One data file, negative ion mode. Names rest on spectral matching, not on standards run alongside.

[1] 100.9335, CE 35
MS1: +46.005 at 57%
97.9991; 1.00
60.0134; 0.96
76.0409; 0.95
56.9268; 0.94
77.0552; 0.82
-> Unknown. Retention 4.7 min.

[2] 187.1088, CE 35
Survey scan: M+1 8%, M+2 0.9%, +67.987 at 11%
130.0866; 1.00 C6H12NO2- loss of C2H3NO
187.1077; 0.86 precursor
125.0965; 0.75
143.1182; 0.63 C7H15N2O- loss of CO2
115.9022; 0.59
142.9130; 0.56
125.0599; 0.26 C7H9O2- loss of CH6N2O
73.0400; 0.23 C2H5N2O-
100.8909; 0.10
123.0809; 0.09
165.8315; 0.09
85.9454; 0.09
-> Ion C8H15N2O3-, likely [M-H]- of C8H16N2O3; structure open. Class: Carboxylic acids and derivatives. Estimated probability 0.94. Retention 4.9 min.
Chance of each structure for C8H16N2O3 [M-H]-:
  Gly-Leu, CC(C)CC(NC(=O)CN)C(=O)O, p=38%
  Gly-Ile, CCC(C)C(NC(=O)CN)C(=O)O, p=6%
  none of these, p=56%

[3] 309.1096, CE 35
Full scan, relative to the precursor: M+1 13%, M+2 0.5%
128.0346; 1.00 C5H6NO3-
180.0656; 0.55 C9H10NO3-
127.0506; 0.20 C5H7N2O2-
291.0974; 0.18 C14H15N2O5- loss of H2O
167.0453; 0.16 C7H7N2O3-
163.0391; 0.15 C9H7O3- (piece *C(Cc1ccc(O)cc1)C(=O)O)
119.0496; 0.14 C8H7O-
309.1077; 0.06 precursor
247.1076; 0.05 C13H15N2O3- loss of CH2O3
93.0339; 0.04 C6H5O- (piece *c1ccc(O)cc1)
141.0660; 0.03 C6H9N2O2-
109.0399; 0.03 C5H5N2O-
123.0556; 0.03 C6H7N2O-
185.0561; 0.03 C7H9N2O4-
84.0449; 0.02
87.0083; 0.01
101.0714; 0.01 C4H9N2O-
107.0492; 0.01
155.1418; 0.01
63.0006; 0.01
82.0292; 0.01
201.2080; 0.01
-> [M-H]- of Glutamyltyrosine (C14H18N2O6); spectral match. NC(CCC(O)=NC(Cc1ccc(O)cc1)C(=O)O)C(=O)O. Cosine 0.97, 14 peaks. Retention 4.9 min.

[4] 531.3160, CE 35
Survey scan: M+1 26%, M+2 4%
531.3123; 1.00 precursor
501.3022; 0.28 C22H41N6O7- loss of CH2O
145.0974; 0.18 C6H13N2O2-
186.1238; 0.17 C8H16N3O2-
471.2912; 0.12 C21H39N6O6- loss of C2H4O2
257.1969; 0.11 C12H25N4O2-
202.1189; 0.06 C8H16N3O3-
370.2802; 0.04 C18H36N5O3-
216.1343; 0.04 C9H18N3O3-
158.1288; 0.04 C7H16N3O-
427.3024; 0.04 C20H39N6O4-
483.2902; 0.03 C22H39N6O6- loss of CH4O2
59.0342; 0.03
198.1239; 0.03 C9H16N3O2-
129.1025; 0.03 C6H13N2O-
59.0359; 0.02
325.1870; 0.02 C15H25N4O4-
169.0976; 0.02 C8H13N2O2-
355.1977; 0.02
267.1820; 0.02 C13H23N4O2-
513.3008; 0.02 C23H41N6O7- loss of H2O
301.1872; 0.02 C13H25N4O4-
215.1510; 0.01 C9H19N4O2-
155.0815; 0.01 C7H11N2O2-
128.0346; 0.01 C5H6NO3-
285.1927; 0.01
335.2436; 0.01 C18H31N4O2-
356.2293; 0.01 C16H30N5O4-
170.1289; 0.01 C8H16N3O-
269.1963; 0.01 C13H25N4O2-
168.1130; 0.01 C8H14N3O-
288.9436; 0.01
335.9414; 0.01
267.0994; 0.01
184.1080; 0.01
318.8832; 0.01
-> Composition C23H43N6O8-; not identified further. Estimated probability 0.99. Retention 4.9 min.

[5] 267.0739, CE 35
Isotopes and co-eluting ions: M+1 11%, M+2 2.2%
267.0724; 1.00 precursor
151.0253; 0.93 C5H3N4O2-
135.0303; 0.54 C5H3N4O-
134.0350; 0.31 C6H4N3O-
177.0405; 0.25 C7H5N4O2- loss of C3H6O3
154.9706; 0.12
101.0173; 0.12
163.0955; 0.12
74.9226; 0.11
75.0666; 0.10
-> Ion C10H11N4O5-, likely [M-H]- of C10H12N4O5; structure open. Estimated probability 0.97. Retention 4.9 min.
Chance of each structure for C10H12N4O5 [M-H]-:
  O=c1[nH]c(=O)n(C2CC(O)C(CO)O2)c2nc[nH]c12, p=8%
  O=c1[nH]c(=O)c2ncn(C3CC(O)C(CO)O3)c2[nH]1, p=6%
  O=c1c2ncn(C3CC(O)C(CO)O3)c2ncn1O, p=5%
  xanthosine, O=c1nc(O)c2c(ncn2C2CC(O)C(CO)O2)[nH]1, p=3%
  none of these, p=78%

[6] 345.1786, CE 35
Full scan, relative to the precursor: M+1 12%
301.1504; 1.00 C12H21N4O5- loss of C2H4O
150.0412; 0.51
151.0445; 0.46
200.1397; 0.37 C9H18N3O2-
74.0242; 0.34 C2H4NO2-
130.0615; 0.32 C4H8N3O2-
345.1767; 0.31 precursor
73.0401; 0.29 C2H5N2O-
143.1179; 0.25 C7H15N2O-
152.0707; 0.23 C8H10NO2-
134.0180; 0.21
133.0146; 0.18
151.0381; 0.14 C6H5N3O2-•
257.1602; 0.13 C11H21N4O3- loss of C3H4O3
277.1176; 0.12
169.0974; 0.12 C8H13N2O2-
187.1076; 0.11 C8H15N2O3-
280.9822; 0.09
118.0503; 0.08 C4H8NO3-
299.1001; 0.08
177.1163; 0.08
78.9585; 0.07
210.9360; 0.06
144.0764; 0.06 C5H10N3O2-
68.0434; 0.06
164.1095; 0.06
95.0719; 0.06
60.9974; 0.05
-> Ion C14H25N4O6-, likely [M-H]- of C14H26N4O6; structure open. Class: Polypeptides. Estimated probability 0.98. Retention 5.0 min.

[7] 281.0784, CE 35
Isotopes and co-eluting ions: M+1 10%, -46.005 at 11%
281.0766; 1.00 precursor
152.0344; 0.60 C7H6NO3-
108.0447; 0.59 C6H6NO-
128.0346; 0.48 C5H6NO3-
263.0661; 0.38 C12H11N2O5- loss of H2O
219.0762; 0.29 C11H11N2O3- loss of CH2O3
176.0707; 0.17 C10H10NO2-
237.0875; 0.13 C11H13N2O4- loss of CO2
130.0863; 0.11
193.0973; 0.11 C10H13N2O2- loss of C2O4
227.1029; 0.10
100.9333; 0.09
54.9374; 0.08
120.0058; 0.08
133.9872; 0.08
137.8438; 0.08
123.9541; 0.07
-> Composition C12H13N2O6-; not identified further. Class: Carboxylic acids and derivatives. Estimated probability 1.00. Retention 5.0 min.

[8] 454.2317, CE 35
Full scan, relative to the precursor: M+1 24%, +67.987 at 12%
454.2286; 1.00 precursor
226.1548; 0.39 C11H20N3O2-
238.1547; 0.33 C12H20N3O2-
424.2183; 0.29 C19H30N5O6- loss of CH2O
145.0971; 0.17 C6H13N2O2-
74.0240; 0.16 C2H4NO2-
153.0658; 0.13 C7H9N2O2-
349.1861; 0.12 C17H25N4O4-
104.0345; 0.11 C3H6NO3-
367.1963; 0.11 C17H27N4O5- loss of C3H5NO2
170.0926; 0.10 C7H12N3O2-
270.1443; 0.08 C12H20N3O4-
129.1027; 0.08 C6H13N2O-
297.2275; 0.07 C15H29N4O2-
195.1128; 0.07 C10H15N2O2-
256.1657; 0.05 C12H22N3O3-
141.1023; 0.05 C7H13N2O-
392.2276; 0.05 C19H30N5O4- loss of CH2O3
137.0714; 0.05 C7H9N2O-
113.0710; 0.05 C5H9N2O-
155.0825; 0.04 C7H11N2O2-
167.0813; 0.04 C8H11N2O2-
95.9642; 0.04
74.0720; 0.04
140.9497; 0.03
-> Ion C20H32N5O7-, likely [M-H]- of C20H33N5O7; structure open. Estimated probability 0.97. Retention 5.0 min.
Chance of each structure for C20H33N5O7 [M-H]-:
  CC(C)C(NC(=O)C1CCCN1C(=O)CNC(=O)C1CCCN1)C(=O)NC(CO)C(=O)O (in silico), p=12%
  CC(C)C(NC(=O)C1CCCN1C(=O)C1CCCN1C(=O)CN)C(=O)NC(CO)C(=O)O (in silico), p=7%
  none of these, p=81%

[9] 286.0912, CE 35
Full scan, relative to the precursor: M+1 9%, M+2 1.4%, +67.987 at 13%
88.0398; 1.00 C3H6NO2-
218.1023; 0.95 C9H16NO5- loss of CHNaO2
151.9225; 0.61
146.0813; 0.50 C6H12NO3-
167.9174; 0.31
195.9121; 0.30
149.9067; 0.28
239.9021; 0.15
183.9121; 0.11
240.0843; 0.09 C9H15NNaO5- loss of CH2O2
138.0164; 0.07 C4H5NNaO3-
71.0132; 0.05 C3H3O2-
286.0898; 0.04 precursor
147.8911; 0.04
71.0496; 0.03
131.8967; 0.03
257.9118; 0.03
166.9101; 0.02
182.0793; 0.02
99.0445; 0.02
201.7602; 0.02
269.1436; 0.02
116.0710; 0.02
76.9382; 0.02
278.0499; 0.02
97.9856; 0.02
181.8963; 0.02
74.0673; 0.02
75.8925; 0.02
210.1633; 0.02
-> Composition C10H17NNaO7-; not identified further. Class: Carboxylic acids and derivatives. Another ion of the same compound would help confirm this. Estimated probability 0.98. Retention 5.1 min.

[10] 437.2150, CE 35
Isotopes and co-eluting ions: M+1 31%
218.1023; 1.00 C9H16NO5-
88.0398; 0.33 C3H6NO2-
146.0812; 0.15 C6H12NO3-
221.7534; 0.04
108.0723; 0.03
173.0839; 0.03
-> Composition C18H33N2O10-; not identified further. Estimated probability 1.00. Retention 5.1 min.

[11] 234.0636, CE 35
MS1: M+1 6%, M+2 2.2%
204.0517; 1.00 C8H6N5O2- loss of CH2O
161.0459; 0.75 C7H5N4O- loss of C2H3NO2
234.0617; 0.47 precursor
99.9448; 0.35
216.0513; 0.27 C9H6N5O2- loss of H2O
143.9345; 0.13
100.9529; 0.11
173.0458; 0.11 C8H5N4O- loss of CH3NO2
119.0355; 0.10 C5H3N4-
101.9402; 0.10
162.0296; 0.09 C7H4N3O2- loss of C2H4N2O
145.9299; 0.08
118.0275; 0.08
106.1299; 0.07
187.1156; 0.06
144.9420; 0.06
-> Ion C9H8N5O3-, likely [M-H]- of C9H9N5O3; structure open. Estimated probability 0.99. Retention 5.1 min.
Chance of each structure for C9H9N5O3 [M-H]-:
  Nc1nc2ncc(C(=O)CCO)nc2c(=O)[nH]1 (in silico), p=13%
  Nc1nc2nc(C(=O)CCO)cnc2c(=O)[nH]1 (in silico), p=3%
  none of these, p=84%

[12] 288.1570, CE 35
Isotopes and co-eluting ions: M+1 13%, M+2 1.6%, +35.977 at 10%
244.1292; 1.00 C10H18N3O4- loss of C2H4O
130.0866; 0.99 C6H12NO2-
143.1181; 0.63 C7H15N2O-
200.1392; 0.26 C9H18N3O2- loss of C3H4O3
113.0347; 0.20 C4H5N2O2-
288.1555; 0.18 precursor
148.8120; 0.09
157.1334; 0.09 C8H17N2O-
87.0557; 0.07 C3H7N2O-
73.0401; 0.07 C2H5N2O-
153.9188; 0.06
169.9140; 0.06
141.1871; 0.05
84.9720; 0.05
-> Ion C12H22N3O5-, likely [M-H]- of C12H23N3O5; structure open. Estimated probability 0.98. Retention 5.2 min.
Chance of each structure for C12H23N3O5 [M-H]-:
  Thr-Gly-Ile, CCC(C)C(NC(=O)CNC(=O)C(N)C(C)O)C(=O)O, p=7%
  Thr-Gly-Leu, CC(C)CC(NC(=O)CNC(=O)C(N)C(C)O)C(=O)O, p=5%
  Gly-Thr-Leu, CC(C)CC(NC(=O)C(NC(=O)CN)C(C)O)C(=O)O, p=3%
  none of these, p=85%

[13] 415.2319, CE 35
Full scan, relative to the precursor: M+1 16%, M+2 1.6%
415.2291; 1.00 precursor
385.2186; 0.51 C16H29N6O5- loss of CH2O
131.0818; 0.42 C5H11N2O2-
173.1034; 0.36 C6H13N4O2-
257.1970; 0.17 C12H25N4O2-
343.1970; 0.14 C15H27N4O5- loss of C2H4N2O
200.1758; 0.10 C10H22N3O-
397.2188; 0.08 C17H29N6O5- loss of H2O
299.2215; 0.05
152.0706; 0.04 C8H10NO2-
286.1873; 0.04 C12H24N5O3-
325.1860; 0.04 C15H25N4O4- loss of C2H6N2O2
156.0770; 0.04 C6H10N3O2-
373.2076; 0.04 C16H29N4O6- loss of CH2N2
244.1648; 0.03 C11H22N3O3-
182.0814; 0.02 C9H12NO3-
282.1917; 0.02
338.1819; 0.02
341.2292; 0.02
211.1071; 0.02
222.1602; 0.02
151.0868; 0.02
226.1549; 0.02
143.1181; 0.01
115.0505; 0.01
355.1979; 0.01
169.0971; 0.01
223.1078; 0.01
225.1706; 0.01
283.1763; 0.01
140.0709; 0.01
186.1236; 0.01
324.2026; 0.01
242.1974; 0.01
343.1734; 0.01
368.1918; 0.01
-> Ion C17H31N6O6-, likely [M-H]- of C17H32N6O6; structure open. Estimated probability 0.98. Retention 5.2 min.

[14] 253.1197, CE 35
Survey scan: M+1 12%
94.0292; 1.00 C5H4NO-
253.1181; 0.99 precursor
124.0396; 0.90 C6H6NO2-
116.9278; 0.64
106.9432; 0.12
223.1072; 0.08 C11H15N2O3- loss of CH2O
51.9687; 0.08
138.8892; 0.08
114.0469; 0.07
146.1116; 0.07
53.9985; 0.07 C2NO-
54.9230; 0.07
70.9497; 0.06
116.9792; 0.06
-> Ion C12H17N2O4-, likely [M-H]- of C12H18N2O4; structure open. Estimated probability 0.93. Retention 5.3 min.
Chance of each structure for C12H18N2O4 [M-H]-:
  pyrraline, NC(CCCCn1c(C=O)ccc1CO)C(=O)O, p=23%
  Pyridosine, Cc1cc(=O)c(O)cn1CCCCC(N)C(=O)O, p=6%
  NC(CCCC[n+]1cc([O-])cc(CO)c1)C(=O)O, p=3%
  CCCCC(Nn1c(C=O)ccc1CO)C(=O)O, p=3%
  none of these, p=65%

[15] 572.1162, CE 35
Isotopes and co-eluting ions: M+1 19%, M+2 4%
134.0464; 1.00 C5H4N5-
572.1122; 0.62 precursor
211.0002; 0.13 C5H8O7P-
328.0435; 0.09
78.9585; 0.07 O3P-
437.0583; 0.07
111.0193; 0.06 C4H3N2O2-
323.0274; 0.05
96.9690; 0.04 H2O4P-
192.9897; 0.04 C5H6O6P-
107.0357; 0.01
-> Ion C19H23N7O12P-, likely [M-H]- of C19H24N7O12P; structure open. Estimated probability 0.99. Retention 5.3 min.
Chance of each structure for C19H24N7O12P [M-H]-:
  Nc1ncnc2c1ncn2C1OC(CO)C(OP(=O)(O)OCC2OC(n3ccc(=O)[nH]c3=O)C(O)C2O)C1O, p=48%
  Uridylyladenosine, Nc1ncnc2c1ncn2C1OC(COP(=O)(O)OC2C(CO)OC(n3ccc(=O)[nH]c3=O)C2O)C(O)C1O, p=15%
  Nc1ncnc2c1ncn2C1OC(CO)C(O)C1OP(=O)(O)OCC1OC(n2ccc(=O)[nH]c2=O)C(O)C1O, p=7%
  Nc1ncnc2c1ncn2C1OC(COP(=O)(O)OC2C(O)C(CO)OC2n2ccc(O)nc2=O)C(O)C1O, p=5%
  none of these, p=25%

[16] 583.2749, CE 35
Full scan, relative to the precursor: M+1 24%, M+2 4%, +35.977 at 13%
583.2708; 1.00 precursor
128.0345; 0.61 C5H6NO3-
153.0661; 0.17 C7H9N2O2-
146.0450; 0.16 C5H8NO4-
454.2283; 0.16 C20H32N5O7-
424.2181; 0.14
226.1550; 0.09 C11H20N3O2-
102.0555; 0.07 C4H8NO2-
113.0714; 0.06 C5H9N2O-
367.1971; 0.05 C17H27N4O5-
553.2620; 0.05
349.1872; 0.04
323.2076; 0.04 C16H27N4O3-
99.0080; 0.04 C4H3O3-
238.1547; 0.03 C12H20N3O2-
270.1446; 0.03 C12H20N3O4-
565.2587; 0.02
74.0240; 0.02
355.1974; 0.02
267.1458; 0.02
170.0922; 0.02
195.1133; 0.02
185.0560; 0.02
155.0818; 0.01
141.0660; 0.01
198.0639; 0.01
509.2721; 0.01
171.0765; 0.01
104.0346; 0.01
212.1399; 0.01
115.0870; 0.01
159.0770; 0.01
215.0660; 0.01
137.0708; 0.01
208.1445; 0.01
399.0538; 0.01
-> Ion C25H39N6O10-, likely [M-H]- of C25H40N6O10; structure open. Class: Polypeptides. Estimated probability 0.97. Retention 5.3 min.

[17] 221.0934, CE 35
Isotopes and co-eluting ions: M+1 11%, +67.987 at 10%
73.0402; 1.00 C2H5N2O-
221.0920; 0.79 precursor
164.0708; 0.42 C9H10NO2- loss of C2H3NO
147.0442; 0.33 C9H7O2- loss of C2H6N2O
148.8079; 0.09
148.8159; 0.09
146.1516; 0.05
-> Composition C11H13N2O3-; not identified further. Class: Carboxylic acids and derivatives. Estimated probability 1.00. Retention 5.3 min.

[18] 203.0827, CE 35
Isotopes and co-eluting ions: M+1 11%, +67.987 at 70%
116.0498; 1.00 C8H6N- loss of C3H5NO2
203.0815; 0.56 precursor
74.0241; 0.29 C2H4NO2-
142.0654; 0.26 C10H8N- loss of CH3NO2
159.0919; 0.19 C10H11N2- loss of CO2
186.0552; 0.03
130.0653; 0.02
72.0084; 0.02
187.7913; 0.01
156.0139; 0.01
129.0576; 0.01
63.9240; 0.01
-> Composition C11H11N2O2-; not identified further. Estimated probability 1.00. Retention 5.4 min.

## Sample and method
Sample origin: Homo sapiens
Acquired on: Thermo Fusion Tribrid Orbitrap
Preparation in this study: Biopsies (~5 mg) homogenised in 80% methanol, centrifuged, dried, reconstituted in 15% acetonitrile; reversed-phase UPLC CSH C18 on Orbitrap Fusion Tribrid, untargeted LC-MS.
Material: colon biopsy
Clinical group: ulcerative colitis
Treatment: before FMT-AID
Sample metadata: sample source: Biopsy; factor: Pre-FMT
Project: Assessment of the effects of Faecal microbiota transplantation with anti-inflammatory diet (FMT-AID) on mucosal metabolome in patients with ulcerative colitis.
